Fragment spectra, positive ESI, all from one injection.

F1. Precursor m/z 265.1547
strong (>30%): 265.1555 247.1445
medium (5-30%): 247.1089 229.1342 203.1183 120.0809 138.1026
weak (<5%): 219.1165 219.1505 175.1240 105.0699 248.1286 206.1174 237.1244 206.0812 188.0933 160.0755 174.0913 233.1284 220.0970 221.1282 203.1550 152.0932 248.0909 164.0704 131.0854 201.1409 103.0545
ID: Ion formula C14H21N2O3+; adduct and structure open. (p = 0.99). It comes off at 3.1 min.
Peak assignments: 265.1555 precursor; 248.1286 C14H18NO3+ (loss of NH3); 247.1445 C14H19N2O2+ (loss of H2O); 237.1244 C12H17N2O3+ (loss of C2H4); 233.1284 C13H17N2O2+ (loss of CH4O); 229.1342 C14H17N2O+ (loss of 2 H2O); 221.1282 C12H17N2O2+ (loss of C2H4O); 220.0970 C12H14NO3+ (loss of C2H7N); 206.1174 C12H16NO2+ (loss of C2H5NO); 206.0812 C11H12NO3+ (loss of C3H9N); 203.1550 C13H19N2+ (loss of CH2O3); 203.1183 C12H15N2O+ (loss of C2H6O2); 175.1240 C11H15N2+ (loss of C3H6O3); 174.0913 C11H12NO+ (loss of C3H9NO2); 164.0704 C9H10NO2+ (loss of C5H11NO); 160.0755 C10H10NO+ (loss of C4H11NO2); 131.0854 C10H11+ (loss of C4H10N2O3); 120.0809 C8H10N+ (loss of C6H11NO3); 105.0699 C8H9+ (loss of C6H12N2O3); 103.0545 C8H7+ (loss of C6H14N2O3)

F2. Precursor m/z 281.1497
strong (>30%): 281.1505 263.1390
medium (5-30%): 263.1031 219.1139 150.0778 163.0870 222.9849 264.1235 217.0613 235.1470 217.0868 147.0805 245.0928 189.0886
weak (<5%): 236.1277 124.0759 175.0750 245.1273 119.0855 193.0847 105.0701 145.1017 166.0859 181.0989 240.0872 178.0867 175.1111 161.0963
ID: Ion formula C14H21N2O4+; adduct and structure open. (p = 0.91). It comes off at 3.1 min.
Peak assignments: 281.1505 precursor; 264.1235 C14H18NO4+ (loss of NH3); 263.1390 C14H19N2O3+ (loss of H2O); 236.1277 C13H18NO3+ (loss of CH3NO); 219.1139 C12H15N2O2+ (loss of C2H6O2); 217.0868 C13H13O3+ (loss of CH8N2O); 178.0867 C10H12NO2+ (loss of C4H9NO2); 175.1111 C12H15O+ (loss of C2H6N2O3); 175.0750 C11H11O2+ (loss of C3H10N2O2); 166.0859 C9H12NO2+ (loss of C5H9NO2); 163.0870 C9H11N2O+ (loss of C5H10O3); 161.0963 C11H13O+ (loss of C3H8N2O3); 147.0805 C10H11O+ (loss of C4H10N2O3); 124.0759 C7H10NO+ (loss of C7H11NO3); 119.0855 C9H11+ (loss of C5H10N2O4); 105.0701 C8H9+ (loss of C6H12N2O4)

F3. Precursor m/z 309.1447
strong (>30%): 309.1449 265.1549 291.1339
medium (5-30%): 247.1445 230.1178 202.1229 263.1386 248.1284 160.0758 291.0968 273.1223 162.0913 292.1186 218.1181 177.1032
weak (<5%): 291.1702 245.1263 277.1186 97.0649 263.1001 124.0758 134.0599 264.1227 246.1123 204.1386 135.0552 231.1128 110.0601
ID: Ion formula C15H21N2O5+; adduct and structure open. (p = 1.00). It comes off at 3.2 min.
Peak assignments: 309.1449 precursor; 292.1186 C15H18NO5+ (loss of NH3); 291.1339 C15H19N2O4+ (loss of H2O); 277.1186 C14H17N2O4+ (loss of CH4O); 265.1549 C14H21N2O3+ (loss of CO2); 264.1227 C14H18NO4+ (loss of CH3NO); 263.1386 C14H19N2O3+ (loss of CH2O2); 248.1284 C14H18NO3+ (loss of CH3NO2); 247.1445 C14H19N2O2+ (loss of CH2O3); 246.1123 C14H16NO3+ (loss of CH5NO2); 231.1128 C13H15N2O2+ (loss of C2H6O3); 230.1178 C14H16NO2+ (loss of CH5NO3); 218.1181 C13H16NO2+ (loss of C2H5NO3); 204.1386 C13H18NO+ (loss of C2H3NO4); 202.1229 C13H16NO+ (loss of C2H5NO4); 177.1032 C10H13N2O+ (loss of C5H8O4); 162.0913 C10H12NO+ (loss of C5H9NO4); 160.0758 C10H10NO+ (loss of C5H11NO4); 135.0552 C7H7N2O+ (loss of C8H14O4); 134.0599 C8H8NO+ (loss of C7H13NO4); 124.0758 C7H10NO+ (loss of C8H11NO4); 110.0601 C6H8NO+ (loss of C9H13NO4); 97.0649 C6H9O+

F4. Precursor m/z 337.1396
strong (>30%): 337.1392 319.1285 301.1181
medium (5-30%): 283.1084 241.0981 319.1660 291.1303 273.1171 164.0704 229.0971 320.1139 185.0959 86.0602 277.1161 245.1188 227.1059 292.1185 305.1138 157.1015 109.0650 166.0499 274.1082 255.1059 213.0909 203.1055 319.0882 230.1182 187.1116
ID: Tentative composition C16H21N2O6+. (p = 0.65). It comes off at 3.2 min.
Peak assignments: 337.1392 precursor; 320.1139 C16H18NO6+ (loss of NH3); 319.1285 C16H19N2O5+ (loss of H2O); 305.1138 C15H17N2O5+ (loss of CH4O); 301.1181 C16H17N2O4+ (loss of 2 H2O); 292.1185 C15H18NO5+ (loss of CH3NO); 283.1084 C16H15N2O3+ (loss of 3 H2O); 274.1082 C15H16NO4+ (loss of CH5NO2); 241.0981 C14H13N2O2+ (loss of C2H8O4); 230.1182 C14H16NO2+ (loss of C2H5NO4); 229.0971 C13H13N2O2+ (loss of C3H8O4); 227.1059 C15H15O2+ (loss of CH6N2O4); 213.0909 C14H13O2+ (loss of C2H8N2O4); 187.1116 C13H15O+ (loss of C3H6N2O5); 185.0959 C13H13O+ (loss of C3H8N2O5); 166.0499 C8H8NO3+ (loss of C8H13NO3); 164.0704 C9H10NO2+ (loss of C7H11NO4); 157.1015 C12H13+ (loss of C4H8N2O6); 109.0650 C7H9O+; 86.0602 C4H8NO+

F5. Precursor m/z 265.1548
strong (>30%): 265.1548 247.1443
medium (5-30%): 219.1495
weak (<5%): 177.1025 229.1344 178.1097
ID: Ion formula C14H21N2O3+; adduct and structure open. (p = 1.00). It comes off at 3.2 min.
Peak assignments: 265.1548 precursor; 247.1443 C14H19N2O2+ (loss of H2O); 219.1495 C13H19N2O+ (loss of CH2O2)

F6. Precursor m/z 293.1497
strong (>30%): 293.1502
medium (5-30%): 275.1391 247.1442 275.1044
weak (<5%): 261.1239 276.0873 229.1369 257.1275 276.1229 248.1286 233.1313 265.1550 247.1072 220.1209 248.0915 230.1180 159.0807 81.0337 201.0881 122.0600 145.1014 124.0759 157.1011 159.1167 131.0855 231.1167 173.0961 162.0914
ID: Ion formula C15H21N2O4+; adduct and structure open. (p = 1.00). It comes off at 3.2 min.
Peak assignments: 293.1502 precursor; 276.1229 C15H18NO4+ (loss of NH3); 275.1391 C15H19N2O3+ (loss of H2O); 265.1550 C14H21N2O3+ (loss of CO); 261.1239 C14H17N2O3+ (loss of CH4O); 248.1286 C14H18NO3+ (loss of CH3NO); 248.0915 C13H14NO4+ (loss of C2H7N); 247.1442 C14H19N2O2+ (loss of CH2O2); 247.1072 C13H15N2O3+ (loss of C2H6O); 230.1180 C14H16NO2+ (loss of CH5NO2); 173.0961 C12H13O+ (loss of C3H8N2O3); 162.0914 C10H12NO+ (loss of C5H9NO3); 159.0807 C11H11O+ (loss of C4H10N2O3); 157.1011 C12H13+ (loss of C3H8N2O4); 131.0855 C10H11+ (loss of C5H10N2O4); 124.0759 C7H10NO+ (loss of C8H11NO3); 122.0600 C7H8NO+ (loss of C8H13NO3); 81.0337 C5H5O+

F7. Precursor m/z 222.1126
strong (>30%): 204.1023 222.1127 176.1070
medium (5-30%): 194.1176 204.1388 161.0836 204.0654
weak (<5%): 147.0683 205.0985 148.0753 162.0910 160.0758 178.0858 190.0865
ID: C12H16NO3+; most likely C12H15NO3 as [M+H]+. No structure assigned. (p = 0.92). It comes off at 3.2 min.
Peak assignments: 222.1127 precursor; 204.1023 C12H14NO2+ (loss of H2O); 194.1176 C11H16NO2+ (loss of CO); 176.1070 C11H14NO+ (loss of CH2O2)

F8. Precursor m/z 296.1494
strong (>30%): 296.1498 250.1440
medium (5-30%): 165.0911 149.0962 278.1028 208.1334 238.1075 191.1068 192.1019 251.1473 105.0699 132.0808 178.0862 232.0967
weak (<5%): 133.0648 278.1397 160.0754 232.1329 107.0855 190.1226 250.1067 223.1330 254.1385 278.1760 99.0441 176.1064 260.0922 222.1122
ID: C15H22NO5+; most likely C15H21NO5 as [M+H]+. No structure assigned. (p = 0.90). It comes off at 3.2 min.
Peak assignments: 296.1498 precursor; 278.1397 C15H20NO4+ (loss of H2O); 254.1385 C13H20NO4+ (loss of C2H2O); 250.1440 C14H20NO3+ (loss of CH2O2); 250.1067 C13H16NO4+ (loss of C2H6O); 238.1075 C12H16NO4+ (loss of C3H6O); 232.1329 C14H18NO2+ (loss of CH2O2 + H2O); 232.0967 C13H14NO3+ (loss of C2H8O2); 223.1330 C13H19O3+ (loss of C2H3NO2); 222.1122 C12H16NO3+ (loss of C3H6O2); 208.1334 C12H18NO2+ (loss of C3H4O3); 192.1019 C11H14NO2+ (loss of C4H8O3); 191.1068 C12H15O2+ (loss of C3H7NO3); 190.1226 C12H16NO+ (loss of C3H6O4); 178.0862 C10H12NO2+ (loss of C5H10O3); 176.1064 C11H14NO+ (loss of C4H8O4); 165.0911 C10H13O2+ (loss of C5H9NO3); 160.0754 C10H10NO+ (loss of C5H12O4); 149.0962 C10H13O+ (loss of C5H9NO4); 133.0648 C9H9O+ (loss of C6H13NO4); 132.0808 C9H10N+ (loss of C6H12O5); 107.0855 C8H11+ (loss of C7H11NO5); 105.0699 C8H9+ (loss of C7H13NO5); 99.0441 C5H7O2+ (loss of C10H15NO3)

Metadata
Source given for the study: environmental samples
MS platform: Q Exactive
Study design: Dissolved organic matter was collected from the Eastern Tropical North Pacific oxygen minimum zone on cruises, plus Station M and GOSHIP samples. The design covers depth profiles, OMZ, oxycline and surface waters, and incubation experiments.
Extract: solid phase extraction (PPL), methanol
Method: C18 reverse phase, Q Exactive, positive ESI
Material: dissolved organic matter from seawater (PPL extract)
Study: Lab ETNP 2017 and 2018
